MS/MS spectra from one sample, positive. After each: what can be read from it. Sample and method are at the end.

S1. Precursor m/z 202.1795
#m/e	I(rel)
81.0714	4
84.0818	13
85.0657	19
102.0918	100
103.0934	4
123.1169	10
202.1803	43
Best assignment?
Level 2: 4-Hydroxy-1-(2-hydroxyethyl)-2,2,6,6-tetramethylpiperidine | C11H23NO2 | [M+H]+ | CC1(C)CC(O)CC(C)(C)N1CCO. tR 0.3 min.
Annotated peaks: 202.1803: C11H24NO2+ (precursor) | 123.1169: C9H15+ (C2H9NO2 lost) | 102.0918: C5H12NO+ (C6H12O lost) | 85.0657: C5H9O+ (C6H15NO lost)

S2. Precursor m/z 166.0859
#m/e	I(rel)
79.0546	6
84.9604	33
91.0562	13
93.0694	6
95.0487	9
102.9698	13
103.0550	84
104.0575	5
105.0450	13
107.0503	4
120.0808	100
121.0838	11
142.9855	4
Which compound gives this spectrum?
Best structure, with high confidence: Phenylalanine, NC(Cc1ccccc1)C(=O)O (C9H11NO2, [M+H]+). tR 0.5 min.
Annotated peaks: 120.0808: C8H10N+ phenylalanine immonium | 103.0550: C8H7+ (CH5NO2 lost) | 95.0487: C6H7O+ (C3H5NO lost) | 93.0694: C7H9+ (*Cc1ccccc1) | 79.0546: C6H7+ (*c1ccccc1)
Structure candidates for C9H11NO2 [M+H]+, most likely first: Phenylalanine, NC(Cc1ccccc1)C(=O)O, p=0.91 | none of these, p=0.09

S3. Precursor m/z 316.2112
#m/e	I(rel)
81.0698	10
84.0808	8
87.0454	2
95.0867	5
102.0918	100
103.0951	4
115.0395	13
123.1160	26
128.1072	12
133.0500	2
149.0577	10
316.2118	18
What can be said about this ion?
Likely formula C16H29NO5 ([M+H]+, ion C16H30NO5+). Class: Fatty Acyls. tR 2.3 min.
Annotated peaks: 316.2118: C16H30NO5+ (precursor) | 128.1072: C7H14NO+ (C9H16O4 lost) | 123.1160: C9H15+ (C7H15NO5 lost) | 115.0395: C5H7O3+ | 102.0918: C5H12NO+ | 84.0808: C5H10N+ | 81.0698: C6H9+
Structure candidates for C16H29NO5 [M+H]+, most likely first: COC(=O)CCC(=O)OCCN1C(C)(C)CC(O)CC1(C)C, p=0.11 | CC1(C)CC(OC(=O)CCCC(=O)O)CC(C)(C)N1CCO (in silico), p=0.03 | COC(=O)CCC(=O)OC1CC(C)(C)N(CCO)C(C)(C)C1 (in silico), p=0.03 | none of these, p=0.83

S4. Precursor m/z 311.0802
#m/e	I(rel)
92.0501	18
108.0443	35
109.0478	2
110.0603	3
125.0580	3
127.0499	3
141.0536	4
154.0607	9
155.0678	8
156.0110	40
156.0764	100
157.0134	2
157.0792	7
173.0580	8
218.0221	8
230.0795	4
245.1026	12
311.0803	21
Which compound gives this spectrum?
Ion formula C12H15N4O4S+; adduct and structure open. Class: Benzene and substituted derivatives. tR 3.8 min.
Annotated peaks: 311.0803: C12H15N4O4S+ (precursor) | 245.1026: C12H13N4O2+ (H2O2S lost) | 218.0221: C6H8N3O4S+ (C6H7N lost) | 156.0764: C6H10N3O2+ (C6H5NO2S lost) | 156.0110: C6H6NO2S+ (C6H9N3O2 lost) | 154.0607: C6H8N3O2+ (C6H7NO2S lost) | 141.0536: C7H9O3+ (C5H6N4OS lost) | 108.0443: C6H6NO+ | 92.0501: C6H6N+

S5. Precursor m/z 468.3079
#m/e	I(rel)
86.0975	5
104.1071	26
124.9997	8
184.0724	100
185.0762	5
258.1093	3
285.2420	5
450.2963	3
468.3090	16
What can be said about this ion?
[M+H]+ of LPC 14:0, C22H46NO7P (rule-based lipid annotation). The spectrum gives chain length, not branching or attachment site. tR 5.8 min.
Annotated peaks: 468.3090: C22H47NO7P+ (precursor) | 285.2420: C17H33O3+ (C5H14NO4P lost) | 124.9997: C2H6O4P+ | 104.1071: C5H14NO+

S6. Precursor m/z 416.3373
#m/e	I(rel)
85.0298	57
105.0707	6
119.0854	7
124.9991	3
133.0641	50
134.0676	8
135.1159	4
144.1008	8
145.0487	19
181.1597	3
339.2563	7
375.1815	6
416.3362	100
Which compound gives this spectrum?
Fragments are those of a acylcarnitine. Mass fits CAR 16:0;O, C23H45NO5, as [M+H]+. The places of the oxygens and of any double bond are not determined. tR 6.1 min.
Annotated peaks: 416.3362: C23H46NO5+ (precursor) | 181.1597: C12H21O+ | 145.0487: C6H9O4+ | 135.1159: C10H15+ | 133.0641: C9H9O+ | 119.0854: C9H11+ | 105.0707: C8H9+

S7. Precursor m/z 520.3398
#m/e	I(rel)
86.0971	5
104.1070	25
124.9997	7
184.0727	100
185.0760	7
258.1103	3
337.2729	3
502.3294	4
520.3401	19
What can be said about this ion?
[M+H]+ of LPC 18:2, C26H50NO7P (rule-based lipid annotation). The chain is known only by its carbons and double bonds. tR 6.2 min.
Annotated peaks: 520.3401: C26H51NO7P+ (precursor) | 502.3294: C26H49NO6P+ (H2O lost) | 124.9997: C2H6O4P+ | 104.1070: C5H14NO+ | 86.0971: C5H12N+

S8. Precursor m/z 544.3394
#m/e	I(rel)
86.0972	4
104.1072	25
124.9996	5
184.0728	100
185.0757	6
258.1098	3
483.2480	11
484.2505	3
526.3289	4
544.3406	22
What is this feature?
Fragments are those of a lysophosphatidylcholine. Mass fits LPC 20:4, C28H50NO7P, as [M+H]+. tR 6.2 min.
Annotated peaks: 544.3406: C28H51NO7P+ (precursor) | 526.3289: C28H49NO6P+ (H2O lost) | 124.9996: C2H6O4P+ | 104.1072: C5H14NO+ | 86.0972: C5H12N+

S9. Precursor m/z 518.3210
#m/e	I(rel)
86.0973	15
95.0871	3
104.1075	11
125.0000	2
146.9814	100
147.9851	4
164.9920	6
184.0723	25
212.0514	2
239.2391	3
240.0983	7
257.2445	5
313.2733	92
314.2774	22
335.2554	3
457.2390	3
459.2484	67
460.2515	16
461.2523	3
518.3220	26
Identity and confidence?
C24H50NO7P, [M+Na]+: LPC 16:0 or an isomer (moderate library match). The spectrum gives chain length, not branching or attachment site. tR 6.3 min.
Annotated peaks: 518.3220: C24H50NNaO7P+ (precursor) | 459.2484: C21H41NaO7P+ (C3H9N lost) | 313.2733: C19H37O3+ | 146.9814: C2H5NaO4P+ | 104.1075: C5H14NO+ | 86.0973: C5H12N+

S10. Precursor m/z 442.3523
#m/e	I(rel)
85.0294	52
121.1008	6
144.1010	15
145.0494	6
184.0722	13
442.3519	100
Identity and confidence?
Lipid: CAR 18:1;O (C25H47NO5, [M+H]+). tR 6.3 min.
Annotated peaks: 442.3519: C25H48NO5+ (precursor) | 145.0494: C6H9O4+ | 144.1010: C7H14NO2+ | 121.1008: C9H13+

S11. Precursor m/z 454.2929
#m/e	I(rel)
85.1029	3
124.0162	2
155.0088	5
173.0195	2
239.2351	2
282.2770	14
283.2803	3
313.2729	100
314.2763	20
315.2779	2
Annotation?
lysophosphatidylethanolamine; LPE 16:0; C21H44NO7P; [M+H]+. The spectrum gives chain length, not branching or attachment site. tR 6.4 min.
Annotated peaks: 313.2729: C19H37O3+ (C2H8NO4P lost)

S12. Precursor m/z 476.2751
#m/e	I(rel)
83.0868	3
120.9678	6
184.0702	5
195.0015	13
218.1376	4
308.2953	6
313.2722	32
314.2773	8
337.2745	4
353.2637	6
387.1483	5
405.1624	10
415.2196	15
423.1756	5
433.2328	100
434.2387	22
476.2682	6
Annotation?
[M+Na]+ of C21H44NO7P. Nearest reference: LPE 16:0; the fit is partial. The spectrum gives chain length, not branching or attachment site. tR 6.4 min.
Annotated peaks: 433.2328: C19H39NaO7P+ (C2H5N lost) | 415.2196: C19H37NaO6P+ (C2H7NO lost) | 313.2722: C19H37O3+ (C2H7NNaO4P lost) | 120.9678: C2H2O4P+

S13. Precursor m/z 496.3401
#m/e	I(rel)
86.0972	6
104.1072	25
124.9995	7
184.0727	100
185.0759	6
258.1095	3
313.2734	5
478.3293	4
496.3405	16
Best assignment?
Lipid: LPC 16:0 (C24H50NO7P, [M+H]+). Branching and the place of the chain on the backbone are not determined. tR 6.4 min.
Annotated peaks: 496.3405: C24H51NO7P+ (precursor) | 313.2734: C19H37O3+ (C5H14NO4P lost) | 124.9995: C2H6O4P+ | 104.1072: C5H14NO+ | 86.0972: C5H12N+

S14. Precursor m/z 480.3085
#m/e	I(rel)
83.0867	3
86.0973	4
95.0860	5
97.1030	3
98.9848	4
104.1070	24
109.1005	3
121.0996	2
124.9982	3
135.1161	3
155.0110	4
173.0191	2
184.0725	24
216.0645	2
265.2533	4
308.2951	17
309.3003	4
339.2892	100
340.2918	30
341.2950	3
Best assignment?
Ion formula C23H47NO7P+; adduct and structure open. Class: Glycerophospholipids. tR 6.5 min.
Annotated peaks: 339.2892: C21H39O3+ (C2H8NO4P lost) | 308.2951: C20H38NO+ (C3H9O6P lost) | 155.0110: C3H8O5P+ | 104.1070: C5H14NO+ | 95.0860: C7H11+

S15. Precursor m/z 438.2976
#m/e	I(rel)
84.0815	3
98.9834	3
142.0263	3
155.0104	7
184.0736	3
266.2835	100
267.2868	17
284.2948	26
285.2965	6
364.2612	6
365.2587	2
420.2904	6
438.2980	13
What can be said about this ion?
[M+H]+ of LPE O-16:1, C21H44NO6P; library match, given at the level the spectrum supports. The chain is known only by its carbons and double bonds. tR 6.6 min.
Annotated peaks: 438.2980: C21H45NO6P+ (precursor) | 364.2612: C18H39NO4P+ (C3H6O2 lost) | 284.2948: C18H38NO+ (C3H7O5P lost) | 266.2835: C18H36N+ (C3H9O6P lost) | 155.0104: C3H8O5P+ | 142.0263: C2H9NO4P+ | 98.9834: H4O4P+ | 84.0815: C5H10N+

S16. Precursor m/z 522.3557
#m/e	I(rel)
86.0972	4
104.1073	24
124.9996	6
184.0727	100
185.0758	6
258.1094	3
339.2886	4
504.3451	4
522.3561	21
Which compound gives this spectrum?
LPC 18:1, C26H52NO7P, [M+H]+; lysophosphatidylcholine by its class-specific fragments. Double-bond position and branching are not determined. tR 6.6 min.
Annotated peaks: 522.3561: C26H53NO7P+ (precursor) | 504.3451: C26H51NO6P+ (H2O lost) | 339.2886: C21H39O3+ (C5H14NO4P lost) | 124.9996: C2H6O4P+ | 104.1073: C5H14NO+ | 86.0972: C5H12N+

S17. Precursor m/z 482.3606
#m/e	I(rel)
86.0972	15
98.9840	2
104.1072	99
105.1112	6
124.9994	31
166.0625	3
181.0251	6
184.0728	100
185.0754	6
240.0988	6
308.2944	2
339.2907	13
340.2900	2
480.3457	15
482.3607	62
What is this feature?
LPC O-16:0, C24H52NO6P, [M+H]+ (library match). Branching and the place of the chain on the backbone are not determined. tR 6.6 min.
Annotated peaks: 482.3607: C24H53NO6P+ (precursor) | 166.0625: C5H13NO3P+ | 124.9994: C2H6O4P+ | 104.1072: C5H14NO+ | 98.9840: H4O4P+ | 86.0972: C5H12N+

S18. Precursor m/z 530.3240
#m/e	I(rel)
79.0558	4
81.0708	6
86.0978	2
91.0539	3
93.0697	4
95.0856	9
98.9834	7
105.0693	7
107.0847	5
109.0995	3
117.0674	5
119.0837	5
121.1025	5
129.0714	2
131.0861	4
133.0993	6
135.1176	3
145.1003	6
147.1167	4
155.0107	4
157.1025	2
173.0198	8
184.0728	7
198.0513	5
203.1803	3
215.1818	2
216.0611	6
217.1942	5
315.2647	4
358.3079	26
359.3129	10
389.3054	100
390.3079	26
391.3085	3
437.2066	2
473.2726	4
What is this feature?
Ion formula C27H49NO7P+; adduct and structure open. tR 6.7 min.
Annotated peaks: 389.3054: C25H41O3+ (C2H8NO4P lost) | 217.1942: C16H25+ | 145.1003: C11H13+ | 107.0847: C8H11+ | 105.0693: C8H9+ | 98.9834: H4O4P+ | 95.0856: C7H11+ | 81.0708: C6H9+

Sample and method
Organism: Mus musculus
Mass spectrometer: impact
Preparation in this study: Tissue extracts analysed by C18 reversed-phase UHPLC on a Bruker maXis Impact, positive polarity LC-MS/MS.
Material: uterus
Treatment: GBS colonization
Method: C18 RP-UHPLC positive maXis Impact
